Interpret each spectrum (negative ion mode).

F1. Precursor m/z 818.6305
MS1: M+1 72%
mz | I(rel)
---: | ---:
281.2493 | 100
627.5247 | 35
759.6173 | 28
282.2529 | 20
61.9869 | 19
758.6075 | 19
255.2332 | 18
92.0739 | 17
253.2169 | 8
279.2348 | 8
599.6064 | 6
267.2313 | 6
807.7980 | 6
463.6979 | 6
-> Composition C45H89NO9P-; not identified further. (p = 0.97). Observed at 13.5 min. Collision energy 24.
Annotated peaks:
  253.2169 = C16H29O2-
  255.2332 = C16H31O2-
  281.2493 = C18H33O2-
  758.6075 = C43H85NO7P- (C2H4O2 lost)

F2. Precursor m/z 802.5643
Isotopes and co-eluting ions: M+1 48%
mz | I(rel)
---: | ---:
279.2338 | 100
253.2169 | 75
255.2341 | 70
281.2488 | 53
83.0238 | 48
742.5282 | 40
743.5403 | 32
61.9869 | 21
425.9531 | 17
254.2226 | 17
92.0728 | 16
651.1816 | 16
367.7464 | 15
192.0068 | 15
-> Composition C43H81NO10P-; not identified further. (p = 0.98). Observed at 13.5 min. Collision energy 24.
Annotated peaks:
  92.0728 = C3H10NO2-
  192.0068 = C5H7NO5P-
  253.2169 = C16H29O2-
  255.2341 = C16H31O2-
  279.2338 = C18H31O2-
  281.2488 = C18H33O2-

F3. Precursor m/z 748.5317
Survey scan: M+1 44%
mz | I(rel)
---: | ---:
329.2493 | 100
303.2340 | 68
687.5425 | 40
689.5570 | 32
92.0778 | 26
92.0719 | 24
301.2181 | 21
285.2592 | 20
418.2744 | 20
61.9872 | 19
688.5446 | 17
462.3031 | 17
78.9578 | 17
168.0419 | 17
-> Composition C43H75NO7P-; not identified further. (p = 0.98). Observed at 13.5 min. Collision energy 24.
Annotated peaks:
  92.0719 = C3H10NO2-
  285.2592 = C21H33-
  301.2181 = C20H29O2-
  303.2340 = C20H31O2-
  329.2493 = C22H33O2-
  418.2744 = C21H41NO5P-

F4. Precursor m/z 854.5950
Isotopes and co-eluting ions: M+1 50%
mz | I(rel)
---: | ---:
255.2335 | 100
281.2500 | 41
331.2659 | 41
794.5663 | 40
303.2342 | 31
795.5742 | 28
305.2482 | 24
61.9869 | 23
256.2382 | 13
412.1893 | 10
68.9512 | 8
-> Composition C47H85NO10P-; not identified further. Class: Glycerophospholipids. (p = 0.99). Observed at 13.5 min. Collision energy 24.
Annotated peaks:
  255.2335 = C16H31O2-
  281.2500 = C18H33O2-
  303.2342 = C20H31O2-
  305.2482 = C20H33O2-
  331.2659 = C22H35O2-
  412.1893 = C20H31NO6P-

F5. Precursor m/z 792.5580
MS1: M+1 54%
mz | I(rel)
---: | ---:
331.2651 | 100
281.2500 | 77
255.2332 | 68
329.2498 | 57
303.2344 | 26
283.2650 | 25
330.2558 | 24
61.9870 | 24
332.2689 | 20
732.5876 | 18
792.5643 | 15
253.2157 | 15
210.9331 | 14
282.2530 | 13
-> Composition C45H79NO8P-; not identified further. (p = 0.94). Observed at 13.6 min. Collision energy 24.
Annotated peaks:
  255.2332 = C16H31O2-
  281.2500 = C18H33O2-
  283.2650 = C18H35O2-
  303.2344 = C20H31O2-
  329.2498 = C22H33O2-
  331.2651 = C22H35O2-
  792.5643 = C45H79NO8P- precursor

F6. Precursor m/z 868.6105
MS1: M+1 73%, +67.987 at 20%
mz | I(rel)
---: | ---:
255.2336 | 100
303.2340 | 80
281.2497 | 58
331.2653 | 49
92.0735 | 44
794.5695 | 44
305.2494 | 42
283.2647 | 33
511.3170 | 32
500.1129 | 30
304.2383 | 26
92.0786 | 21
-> PC 38:4, C46H84NO8P, [M+CH3COO]-; phosphatidylcholine by its class-specific fragments. Observed at 13.6 min. Collision energy 24.
Annotated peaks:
  255.2336 = C16H31O2-
  281.2497 = C18H33O2-
  283.2647 = C18H35O2-
  303.2340 = C20H31O2-
  305.2494 = C20H33O2-
  331.2653 = C22H35O2-

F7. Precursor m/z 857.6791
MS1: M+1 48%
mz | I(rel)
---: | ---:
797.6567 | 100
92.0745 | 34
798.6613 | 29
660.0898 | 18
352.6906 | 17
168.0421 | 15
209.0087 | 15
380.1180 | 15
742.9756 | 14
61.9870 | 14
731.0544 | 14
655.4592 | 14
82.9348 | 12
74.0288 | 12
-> Level 3: SM 42:2;O2 | C47H93N2O6P | [M+HCOO]-. Only the total of carbons and double bonds is known. Observed at 13.6 min. Collision energy 24.
Annotated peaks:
  655.4592 = C36H66NO7P-•
  797.6567 = C46H90N2O6P- (C2H4O2 lost)

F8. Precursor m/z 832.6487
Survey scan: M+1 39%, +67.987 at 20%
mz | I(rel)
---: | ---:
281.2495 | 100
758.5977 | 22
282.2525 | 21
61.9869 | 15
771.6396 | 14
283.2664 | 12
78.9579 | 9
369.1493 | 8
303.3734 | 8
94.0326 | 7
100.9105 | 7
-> Composition C46H91NO9P-; not identified further. Class: Glycerophospholipids. (p = 0.95). Observed at 13.6 min. Collision energy 24.
Annotated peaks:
  281.2495 = C18H33O2-

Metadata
Sample origin: Homo sapiens
Mass spectrometer: Thermo Q Exactive Orbitrap
Run details: material: cultured cells; strain: mobilized peripheral blood CD34+ cells; chromatography: Reversed phase; ACQUITY UPLC HSS T3 (150 x 2.1mm,1.8um); group: mPB-CD34+
Title: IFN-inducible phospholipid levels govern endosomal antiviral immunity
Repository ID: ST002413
